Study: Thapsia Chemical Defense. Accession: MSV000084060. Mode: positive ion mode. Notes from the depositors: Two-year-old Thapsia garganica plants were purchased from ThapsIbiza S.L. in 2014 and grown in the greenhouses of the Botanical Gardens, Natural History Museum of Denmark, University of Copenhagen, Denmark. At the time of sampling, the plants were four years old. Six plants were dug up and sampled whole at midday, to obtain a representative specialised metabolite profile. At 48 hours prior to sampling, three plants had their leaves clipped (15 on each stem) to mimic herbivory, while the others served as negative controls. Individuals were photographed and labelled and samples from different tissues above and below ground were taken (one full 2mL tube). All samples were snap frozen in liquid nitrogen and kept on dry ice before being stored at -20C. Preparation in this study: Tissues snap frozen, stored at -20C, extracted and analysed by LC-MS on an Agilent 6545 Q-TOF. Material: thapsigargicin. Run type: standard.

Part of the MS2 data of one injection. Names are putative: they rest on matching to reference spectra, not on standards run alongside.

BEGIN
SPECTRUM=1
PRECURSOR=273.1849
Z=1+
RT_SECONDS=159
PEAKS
213.1633 <0.39> C16H21+ loss of C2H4O2
199.1480 <1.00> C15H19+ loss of C3H6O2
185.1320 <0.11> C14H17+ loss of C4H8O2
171.1162 <0.65> C13H15+
157.1008 <0.63> C12H13+
145.1011 <0.08> C11H13+
143.0854 <0.22> C11H11+
135.1165 <0.08> C10H15+
121.1008 <0.11> C9H13+
119.0854 <0.11> C9H11+
107.0852 <0.19> C8H11+
97.1008 <0.16> C7H13+
95.0849 <0.17> C7H11+
93.0692 <0.11> C7H9+
83.0851 <0.18> C6H11+
81.0691 <0.11> C6H9+
79.0535 <0.08> C6H7+
69.0693 <0.27> C5H9+
67.0536 <0.09> C5H7+
57.0695 <0.14> C4H9+
55.0538 <0.27> C4H7+
43.0539 <0.14> C3H7+
END
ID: The ion is C18H25O2+.

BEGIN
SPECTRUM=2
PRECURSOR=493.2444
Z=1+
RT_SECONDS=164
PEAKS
231.1015 <0.12> C14H15O3+
215.1068 <0.18> C14H15O2+
215.0709 <0.13> C13H11O3+
213.0908 <0.26> C14H13O2+
205.0864 <0.14> C12H13O3+
189.0909 <0.36> C12H13O2+
185.0958 <0.19> C13H13O+
171.0796 <0.21> C12H11O+
161.0959 <0.55> C11H13O+
160.0877 <0.17> C11H12O+•
159.0799 <0.17> C11H11O+
147.0805 <0.36> C10H11O+
146.0724 <0.12> C10H10O+•
145.0643 <0.11> C10H9O+
143.0853 <0.37> C11H11+
133.1011 <0.12> C10H13+
125.0598 <0.11> C7H9O2+
83.0491 <0.83> C5H7O+
71.0854 <0.36> C5H11+
55.0540 <1.00> C4H7+
43.0538 <0.46> C3H7+
43.0174 <0.38> C2H3O+
END
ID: The ion is C26H37O9+.

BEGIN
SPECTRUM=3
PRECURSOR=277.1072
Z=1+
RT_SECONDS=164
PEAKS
277.1076 <0.19> C15H17O5+ (precursor)
231.1008 <0.14> C14H15O3+ loss of CH2O2
205.0862 <0.25> C12H13O3+ loss of C3H4O2
189.0908 <0.73> C12H13O2+ loss of C3H4O3
188.0826 <0.19> C12H12O2+•
187.0739 <0.14> C12H11O2+ loss of C3H6O3
185.0963 <0.18> C13H13O+ loss of C2H4O4
171.0797 <0.35> C12H11O+
161.0958 <0.62> C11H13O+
159.0793 <0.23> C11H11O+
147.0798 <0.61> C10H11O+
146.0723 <0.56> C10H10O+•
145.1009 <0.24> C11H13+
145.0639 <0.23> C10H9O+
143.0854 <0.46> C11H11+
133.1006 <0.18> C10H13+
128.0618 <0.12> C10H8+•
119.0860 <0.21> C9H11+
117.0700 <0.15> C9H9+
107.0854 <0.13> C8H11+
105.0683 <0.12>
43.0174 <1.00> C2H3O+
END
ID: The ion is C15H17O5+.

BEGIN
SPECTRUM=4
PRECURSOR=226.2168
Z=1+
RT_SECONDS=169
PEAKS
97.0642 <0.02>
95.0854 <0.05> C7H11+
93.0685 <0.04> C7H9+
91.0534 <0.06> C7H7+
86.0600 <0.03>
83.0847 <0.04> C6H11+
81.0692 <0.06> C6H9+
79.0536 <0.16> C6H7+
77.0376 <0.05> C6H5+
72.0438 <0.05> C3H6NO+
69.0696 <0.34> C5H9+
67.0536 <0.12> C5H7+
57.0692 <0.29> C4H9+
57.0334 <0.03>
55.0537 <1.00> C4H7+
55.0173 <0.13> C3H3O+
53.0379 <0.02>
44.0124 <0.23> CH2NO+
43.0537 <0.68> C3H7+
43.0178 <0.03>
41.0703 <0.02>
41.0378 <0.69> C3H5+
END
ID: The ion is C14H28NO+.

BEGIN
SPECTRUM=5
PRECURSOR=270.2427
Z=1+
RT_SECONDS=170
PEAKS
181.0866 <0.01>
153.0685 <0.02>
128.0619 <0.02>
102.0535 <0.05> C4H8NO2+
88.1224 <0.04>
88.0754 <1.00> C4H10NO+
74.0603 <0.08> C3H8NO+
71.0852 <0.08> C5H11+
69.0696 <0.01>
58.0799 <0.01>
58.0643 <0.08> C3H8N+
57.0694 <0.72> C4H9+
56.0492 <0.57> C3H6N+
55.0539 <0.08> C4H7+
45.0329 <0.12> C2H5O+
44.0489 <0.46> C2H6N+
43.0537 <1.00> C3H7+
41.0684 <0.01>
41.0378 <0.41> C3H5+
END
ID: The ion is C16H32NO2+.

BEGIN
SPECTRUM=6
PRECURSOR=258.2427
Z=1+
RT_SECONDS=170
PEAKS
258.2433 <1.00> C15H32NO2+ (precursor)
240.2318 <0.19> C15H30NO+ loss of H2O
231.2514 <0.01>
230.2475 <0.39> C14H32NO+ loss of CO
213.0892 <0.01>
212.2364 <0.01>
173.1326 <0.01>
119.0842 <0.01>
85.1013 <0.01>
83.0116 <0.01>
74.0591 <0.02>
72.0440 <0.02> C3H6NO+
71.0853 <0.02> C5H11+
62.0593 <0.04> C2H8NO+
58.0650 <0.01>
57.0691 <0.02> C4H9+
45.0326 <0.01>
44.0502 <0.01>
43.0539 <0.02> C3H7+
43.0167 <0.01>
END
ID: Likely formula C15H31NO2 ([M+H]+, ion C15H32NO2+).
Structure candidates for C15H31NO2 [M+H]+, most likely first: CCCCCCCCCCCCN(C=O)CCO (in silico) 20% | none of these 80%

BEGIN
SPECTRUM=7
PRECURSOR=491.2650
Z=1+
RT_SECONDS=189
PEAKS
251.0918 <0.12> C13H15O5+
231.1018 <0.15> C14H15O3+
213.0904 <0.29> C14H13O2+
205.0853 <0.22> C12H13O3+
189.0901 <0.26> C12H13O2+
188.0822 <0.09>
185.0955 <0.14> C13H13O+
172.0883 <0.09>
171.0796 <0.23> C12H11O+
169.0652 <0.10> C12H9O+
161.0953 <0.31> C11H13O+
160.0883 <0.28> C11H12O+•
147.0809 <0.18> C10H11O+
145.0637 <0.10> C10H9O+
143.0853 <0.66> C11H11+
129.0692 <0.12> C10H9+
128.0621 <0.28> C10H8+•
125.0602 <0.08> C7H9O2+
115.0546 <0.08> C9H7+
57.0697 <1.00> C4H9+
43.0538 <0.10> C3H7+
43.0176 <0.54> C2H3O+
END
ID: The ion is C27H39O8+.

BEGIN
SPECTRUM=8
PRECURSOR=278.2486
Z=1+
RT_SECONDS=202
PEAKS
261.2207 <0.13> C18H29O+ loss of NH3
163.1479 <0.11> C12H19+
159.1161 <0.11>
149.1321 <0.17> C11H17+
145.1006 <0.11> C11H13+
135.1162 <0.19> C10H15+
133.1007 <0.10> C10H13+
131.0845 <0.13> C10H11+
123.1164 <0.19> C9H15+
121.1008 <0.30> C9H13+
119.0852 <0.11> C9H11+
109.1008 <0.57> C8H13+
107.0854 <0.33> C8H11+
95.0852 <0.90> C7H11+
93.0693 <0.37> C7H9+
83.0848 <0.16> C6H11+
81.0695 <1.00> C6H9+
79.0538 <0.17> C6H7+
69.0692 <0.25> C5H9+
67.0538 <0.95> C5H7+
55.0538 <0.23> C4H7+
43.0534 <0.10> C3H7+
END
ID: The ion is C18H32NO+.

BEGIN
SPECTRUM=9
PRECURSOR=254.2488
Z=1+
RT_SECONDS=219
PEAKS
95.0850 <0.03>
93.0696 <0.06> C7H9+
91.0542 <0.06> C7H7+
88.0754 <0.02>
86.0594 <0.04> C4H8NO+
83.0852 <0.07> C6H11+
83.0495 <0.03>
81.0695 <0.10> C6H9+
79.0540 <0.08> C6H7+
77.0379 <0.03>
72.0799 <0.05> C4H10N+
72.0441 <0.03>
71.0856 <0.03>
69.0696 <0.40> C5H9+
67.0539 <0.09> C5H7+
58.0644 <0.02>
57.0697 <0.35> C4H9+
55.0541 <1.00> C4H7+
55.0176 <0.13> C3H3O+
44.0126 <0.13> CH2NO+
43.0540 <0.61> C3H7+
41.0380 <0.50> C3H5+
END
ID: The ion is C16H32NO+.

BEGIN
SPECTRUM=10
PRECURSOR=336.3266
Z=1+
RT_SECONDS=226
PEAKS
119.0849 <0.06> C9H11+
109.1007 <0.18> C8H13+
105.0695 <0.09> C8H9+
100.0735 <0.05>
97.1006 <0.06> C7H13+
95.0850 <0.37> C7H11+
93.0693 <0.09> C7H9+
91.0533 <0.11> C7H7+
84.0791 <0.05>
83.0851 <0.18> C6H11+
81.0689 <0.48> C6H9+
79.0538 <0.19> C6H7+
71.0842 <0.06> C5H11+
69.0692 <0.61> C5H9+
67.0534 <0.42> C5H7+
57.0690 <0.27> C4H9+
55.0821 <0.05>
55.0535 <1.00> C4H7+
55.0169 <0.04> C3H3O+
44.0124 <0.06> CH2NO+
43.0534 <0.25> C3H7+
41.0377 <0.28> C3H5+
END
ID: The ion is C22H42NO+.

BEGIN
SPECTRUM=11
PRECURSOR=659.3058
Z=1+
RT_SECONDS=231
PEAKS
659.3035 <1.00> C33H48NaO12+ (precursor)
600.2867 <0.02>
599.2820 <0.29> C31H44NaO10+ loss of C2H4O2
573.2654 <0.04>
559.2502 <0.08>
513.2443 <0.06> C27H38NaO8+
499.2295 <0.22>
483.1989 <0.05> C25H32NaO8+
469.1817 <0.03> C24H30NaO8+
401.1569 <0.05>
387.1404 <0.04>
383.1457 <0.04>
369.1297 <0.06>
323.1618 <0.04>
309.1464 <0.06>
277.1068 <0.04> C15H17O5+
259.0948 <0.02>
237.0880 <0.07> C14H14NaO2+
231.1010 <0.04> C14H15O3+
189.0906 <0.05> C12H13O2+
143.0851 <0.04> C11H11+
83.0494 <0.03> C5H7O+
END
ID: Likely formula C33H48O12 ([M+Na]+, ion C33H48NaO12+).
Structure candidates for C33H48O12 [M+Na]+, most likely first: CC=C(C)C(=O)OC1C(C)=C2C(C1OC(=O)CCCCCCC)C(C)(OC(C)=O)CC(OC(=O)CC)C1(O)C2OC(=O)C1(C)O 7% | CC=C(C)C(=O)OC1C(C)=C2C(C1OC(=O)CCCCC)C(C)(OC(C)=O)CC(OC(=O)C(C)CC)C1(O)C2OC(=O)C1(C)O (in silico) 7% | CC=C(C)C(=O)OC1C(C)=C2C(C1OC(=O)CCCCC)C(C)(OC(C)=O)CC(OC(=O)CCC)C1(O)C2OC2OCOC21C 4% | none of these 82%

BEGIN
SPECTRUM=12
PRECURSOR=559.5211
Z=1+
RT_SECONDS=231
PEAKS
281.2669 <0.03>
280.2640 <1.00> C18H34NO+
264.2404 <0.01>
263.2368 <0.29> C18H31O+
245.2265 <0.11> C18H29+
198.1850 <0.01>
184.1693 <0.01>
179.1793 <0.02>
170.1534 <0.01>
165.1640 <0.02>
156.1379 <0.01>
149.1321 <0.01>
142.1232 <0.01>
135.1163 <0.01>
128.1062 <0.02>
123.1166 <0.01>
114.0909 <0.01>
109.1011 <0.01>
81.0695 <0.01>
END
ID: The ion is C36H67N2O2+. Class: Fatty Acyls.

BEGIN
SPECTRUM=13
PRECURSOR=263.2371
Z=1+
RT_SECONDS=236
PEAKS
245.2262 <0.20> C18H29+ loss of H2O
189.1654 <0.17>
179.1800 <0.16> C13H23+ loss of C5H8O
137.1325 <0.15> C10H17+
135.1170 <0.20> C10H15+
133.0995 <0.20>
123.1161 <0.33> C9H15+
119.0850 <0.11> C9H11+
111.1156 <0.15> C8H15+
109.1010 <0.41> C8H13+
105.0672 <0.12>
97.0635 <0.14> C6H9O+
95.0849 <0.83> C7H11+
93.0677 <0.13>
91.0528 <0.10> C7H7+
83.0833 <0.10>
81.0696 <1.00> C6H9+
69.0694 <0.29> C5H9+
67.0540 <0.55> C5H7+
57.0684 <0.18>
55.0535 <0.27> C4H7+
41.0371 <0.17>
END
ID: The ion is C18H31O+.

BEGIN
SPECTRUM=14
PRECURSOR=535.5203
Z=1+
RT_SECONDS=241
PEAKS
233.2270 <0.18> C17H29+
212.1981 <0.11>
135.1153 <0.27> C10H15+
121.1012 <0.31> C9H13+
111.0803 <0.31> C7H11O+
109.1016 <0.27> C8H13+
107.0849 <0.24> C8H11+
100.0754 <0.12> C5H10NO+
97.1010 <0.49> C7H13+
97.0639 <0.12> C6H9O+
95.0854 <0.21> C7H11+
93.0697 <0.29> C7H9+
86.0965 <0.11> C5H12N+
86.0599 <0.25> C4H8NO+
83.0856 <0.63> C6H11+
81.0693 <0.38> C6H9+
72.0811 <0.14> C4H10N+
71.0856 <0.27> C5H11+
69.0694 <1.00> C5H9+
57.0695 <0.33> C4H9+
55.0543 <0.18> C4H7+
44.0125 <0.15> CH2NO+
END
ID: The ion is C34H67N2O2+.

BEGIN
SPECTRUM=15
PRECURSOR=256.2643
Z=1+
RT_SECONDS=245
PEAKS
256.2634 <1.00> C16H34NO+ (precursor)
172.1699 <0.03> C10H22NO+ loss of C6H12
158.1514 <0.02>
121.0975 <0.02>
116.1061 <0.07> C6H14NO+
107.0850 <0.02>
102.0917 <0.18> C5H12NO+
97.0642 <0.04>
95.0843 <0.02> C7H11+
93.0688 <0.02>
88.0757 <0.19> C4H10NO+
85.1031 <0.02>
84.0789 <0.02>
83.0860 <0.04> C6H11+
74.0588 <0.04> C3H8NO+
71.0856 <0.06> C5H11+
69.0693 <0.07> C5H9+
57.0694 <0.12> C4H9+
57.0321 <0.03>
55.0541 <0.03> C4H7+
44.0120 <0.02>
43.0537 <0.17>
END
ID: C16H33NO, [M+H]+: Palmitamide or an isomer (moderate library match). CCCCCCCCCCCCCCCC(N)=O Chain, branch and double-bond positions are not determined.

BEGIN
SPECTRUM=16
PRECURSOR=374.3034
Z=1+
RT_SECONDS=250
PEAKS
374.3013 <0.29> C22H41NNaO2+ (precursor)
365.8616 <0.26>
160.2044 <0.07>
60.0441 <1.00> C2H6NO+
END
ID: The ion is C22H41NNaO2+. This ion alone may not settle the call.

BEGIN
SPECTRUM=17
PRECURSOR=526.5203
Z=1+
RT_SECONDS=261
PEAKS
526.5174 <0.02> C33H68NO3+ (precursor)
298.3074 <0.03>
288.2876 <0.04> C17H38NO2+
284.2657 <0.04>
283.3484 <0.03>
283.2635 <1.00> C18H35O2+
271.2825 <0.03>
270.2782 <0.44> C17H36NO+
255.2332 <0.03>
109.1004 <0.02>
106.0855 <0.05>
102.0914 <0.06>
95.0847 <0.07> C7H11+
88.0750 <0.33>
85.0998 <0.05> C6H13+
83.0843 <0.02>
71.0853 <0.16> C5H11+
70.0646 <0.08>
69.0690 <0.02>
57.0694 <0.23> C4H9+
43.0536 <0.13> C3H7+
42.0327 <0.03>
END
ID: The ion is C33H68NO3+.

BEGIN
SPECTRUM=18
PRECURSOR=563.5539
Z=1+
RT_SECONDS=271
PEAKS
149.1320 <0.27> C11H17+
135.1165 <0.28> C10H15+
121.1007 <0.31> C9H13+
114.0909 <0.36> C6H12NO+
111.1168 <0.28> C8H15+
109.1009 <0.35> C8H13+
107.0852 <0.21> C8H11+
100.0756 <0.31> C5H10NO+
97.1007 <0.79> C7H13+
97.0644 <0.25> C6H9O+
95.0852 <0.40> C7H11+
93.0696 <0.20> C7H9+
86.0595 <0.23> C4H8NO+
85.1000 <0.19> C6H13+
83.0851 <1.00> C6H11+
81.0695 <0.42> C6H9+
71.0855 <0.36> C5H11+
69.0695 <1.00> C5H9+
67.0538 <0.18> C5H7+
57.0696 <0.70> C4H9+
55.0539 <0.47> C4H7+
43.0538 <0.39> C3H7+
END
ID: The ion is C36H71N2O2+. Class: Fatty Acyls.

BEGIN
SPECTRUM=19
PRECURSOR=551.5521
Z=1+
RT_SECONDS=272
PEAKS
283.2817 <0.03>
282.3396 <0.02>
282.2787 <0.55> C18H36NO+
271.2811 <0.03>
270.2788 <1.00> C17H36NO+
265.2522 <0.11> C18H33O+
247.2414 <0.08> C18H31+
163.1483 <0.01>
156.1360 <0.02>
149.1316 <0.01>
135.1159 <0.02>
128.1055 <0.01>
125.1323 <0.01>
114.0910 <0.02>
111.1162 <0.03>
109.1000 <0.01>
97.0995 <0.02>
95.0846 <0.01>
88.0766 <0.01>
83.0848 <0.02>
81.0698 <0.02>
71.0847 <0.02>
END
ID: The ion is C35H71N2O2+.

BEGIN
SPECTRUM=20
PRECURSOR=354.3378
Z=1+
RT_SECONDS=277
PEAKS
158.9742 <0.09>
109.1013 <0.10> C8H13+
107.0848 <0.29> C8H11+
105.0693 <0.18> C8H9+
97.0999 <0.20> C7H13+
95.0847 <0.83> C7H11+
93.0695 <0.22> C7H9+
91.0540 <0.14> C7H7+
86.0584 <0.10>
83.0852 <0.33> C6H11+
83.0484 <0.09> C5H7O+
81.0693 <0.45> C6H9+
79.0544 <0.43> C6H7+
77.0383 <0.10>
71.0842 <0.10> C5H11+
69.0692 <0.80> C5H9+
67.0538 <0.88> C5H7+
57.0694 <0.58> C4H9+
55.0539 <1.00> C4H7+
43.0534 <0.56> C3H7+
43.0174 <0.15> C2H3O+
41.0377 <0.47> C3H5+
END
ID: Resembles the [M+H]+ spectrum of SPB 18:1;O2 (m/z 300.2897); the precursor differs by +C4H6. That gives C22H43NO2 ([M+H]+). The formula is firmer than the structure.

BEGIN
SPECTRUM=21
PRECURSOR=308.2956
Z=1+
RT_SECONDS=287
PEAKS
177.9832 <0.06>
123.1168 <0.06> C9H15+
109.1009 <0.08> C8H13+
97.0999 <0.07> C7H13+
97.0640 <0.07> C6H9O+
95.0851 <0.32> C7H11+
93.0689 <0.26> C7H9+
91.0526 <0.08>
86.0593 <0.08> C4H8NO+
85.0644 <0.06> C5H9O+
83.0850 <0.20> C6H11+
81.0688 <0.64> C6H9+
79.0531 <0.21> C6H7+
71.0849 <0.05> C5H11+
69.0692 <0.67> C5H9+
67.0532 <0.38> C5H7+
57.0696 <0.13> C4H9+
55.0534 <1.00> C4H7+
55.0162 <0.07>
44.0128 <0.09> CH2NO+
43.0531 <0.26> C3H7+
41.0375 <0.40> C3H5+
END
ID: The ion is C20H38NO+.

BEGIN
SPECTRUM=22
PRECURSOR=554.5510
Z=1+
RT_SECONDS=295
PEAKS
554.5491 <0.11> C35H72NO3+ (precursor)
316.3204 <0.07> C19H42NO2+
312.2978 <0.03>
311.2947 <0.73> C20H39O2+
298.3112 <0.52> C19H40NO+
288.2919 <0.06>
284.2670 <0.06>
283.2632 <1.00> C18H35O2+
270.2794 <0.23> C17H36NO+
106.0868 <0.14>
102.0913 <0.11>
89.0731 <0.03>
88.0753 <0.84>
85.1008 <0.10> C6H13+
83.0864 <0.08> C6H11+
81.0693 <0.11> C6H9+
71.0856 <0.33> C5H11+
70.0651 <0.09>
69.0689 <0.05> C5H9+
57.0701 <0.29> C4H9+
44.0488 <0.05>
43.0541 <0.29> C3H7+
END
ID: The ion is C35H72NO3+.

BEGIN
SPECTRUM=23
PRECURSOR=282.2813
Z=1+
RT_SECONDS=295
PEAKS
97.0645 <0.03>
95.0842 <0.07> C7H11+
93.0707 <0.05> C7H9+
88.0758 <0.05> C4H10NO+
86.0612 <0.06>
83.0844 <0.08> C6H11+
82.0640 <0.03>
79.0538 <0.09> C6H7+
72.0448 <0.06> C3H6NO+
71.0853 <0.13> C5H11+
70.0731 <0.04>
69.0698 <0.45> C5H9+
67.0536 <0.09> C5H7+
57.0697 <0.53> C4H9+
56.0569 <0.06>
55.0542 <1.00> C4H7+
55.0174 <0.16> C3H3O+
55.0031 <0.03>
54.9215 <0.03>
44.0123 <0.09> CH2NO+
43.0543 <0.51> C3H7+
41.0382 <0.23> C3H5+
END
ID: The ion is C18H36NO+.

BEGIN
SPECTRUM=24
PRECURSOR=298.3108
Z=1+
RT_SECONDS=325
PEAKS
208.1484 <0.02>
124.1124 <0.04>
116.1068 <0.04> C6H14NO+
102.0901 <0.09> C5H12NO+
95.0887 <0.02>
93.0679 <0.04>
88.0748 <0.24> C4H10NO+
83.0855 <0.19> C6H11+
74.0606 <0.08> C3H8NO+
72.0443 <0.11> C3H6NO+
71.0846 <0.10> C5H11+
69.0683 <0.11>
67.0536 <0.04>
60.0432 <0.07> C2H6NO+
57.0695 <1.00> C4H9+
57.0331 <0.12> C3H5O+
55.0539 <0.14> C4H7+
46.0298 <0.07>
44.0129 <0.12> CH2NO+
43.0538 <0.77> C3H7+
43.0165 <0.02>
41.0382 <0.23> C3H5+
END
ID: Likely formula C19H39NO ([M+H]+, ion C19H40NO+).

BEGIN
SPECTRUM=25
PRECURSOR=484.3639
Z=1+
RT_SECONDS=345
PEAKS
484.3647 <1.00> C27H50NO6+ (precursor)
421.4401 <0.03>
386.4495 <0.02>
386.2319 <0.02>
286.2375 <0.42> C16H32NO3+
268.2294 <0.05>
240.2323 <0.04> C15H30NO+
229.1856 <0.04>
214.2160 <0.08> C13H28NO+
198.2203 <0.33> C13H28N+
187.2248 <0.03>
186.2219 <0.06> C12H28N+
141.1413 <0.02>
141.0914 <0.60> C8H13O2+
114.0623 <0.06>
113.0592 <0.06> C6H9O2+
103.0393 <0.06> C4H7O3+
89.0596 <0.11>
69.0692 <0.28> C5H9+
58.0647 <0.05> C3H8N+
55.0176 <0.32> C3H3O+
44.0491 <0.04> C2H6N+
END
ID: The ion is C27H50NO6+.

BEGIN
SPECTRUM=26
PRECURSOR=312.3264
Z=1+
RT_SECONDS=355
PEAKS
144.1356 <0.05>
100.0727 <0.02>
98.9833 <0.07>
88.1223 <0.02>
88.0751 <0.53> C4H10NO+
83.0835 <0.05>
79.0529 <0.08> C6H7+
74.0598 <0.18> C3H8NO+
73.0258 <0.01>
72.0441 <0.05> C3H6NO+
71.0851 <0.11> C5H11+
71.0482 <0.07> C4H7O+
69.0698 <0.07> C5H9+
60.0439 <0.03>
57.0699 <0.82> C4H9+
57.0340 <0.04> C3H5O+
55.0537 <0.12> C4H7+
55.0168 <0.12> C3H3O+
44.0117 <0.10>
43.9570 <0.03>
43.0536 <1.00> C3H7+
41.0377 <0.18> C3H5+
END
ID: Likely formula C20H41NO ([M+H]+, ion C20H42NO+).

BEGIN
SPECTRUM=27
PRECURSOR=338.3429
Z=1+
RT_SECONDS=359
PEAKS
338.3420 <0.28> C22H44NO+ (precursor)
303.3050 <0.25> C22H39+ loss of H2O + NH3
149.1323 <0.29> C11H17+
135.1168 <0.39> C10H15+
121.1009 <0.38> C9H13+
114.0912 <0.40> C6H12NO+
111.1167 <0.42> C8H15+
111.0801 <0.32> C7H11O+
109.1007 <0.36> C8H13+
100.0753 <0.31> C5H10NO+
97.1010 <0.86> C7H13+
97.0644 <0.24> C6H9O+
95.0852 <0.53> C7H11+
85.1008 <0.32> C6H13+
83.0852 <1.00> C6H11+
81.0692 <0.50> C6H9+
71.0852 <0.62> C5H11+
69.0695 <1.00> C5H9+
67.0538 <0.24> C5H7+
57.0696 <0.90> C4H9+
55.0537 <0.38> C4H7+
43.0536 <0.31> C3H7+
END
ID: The ion is C22H44NO+.
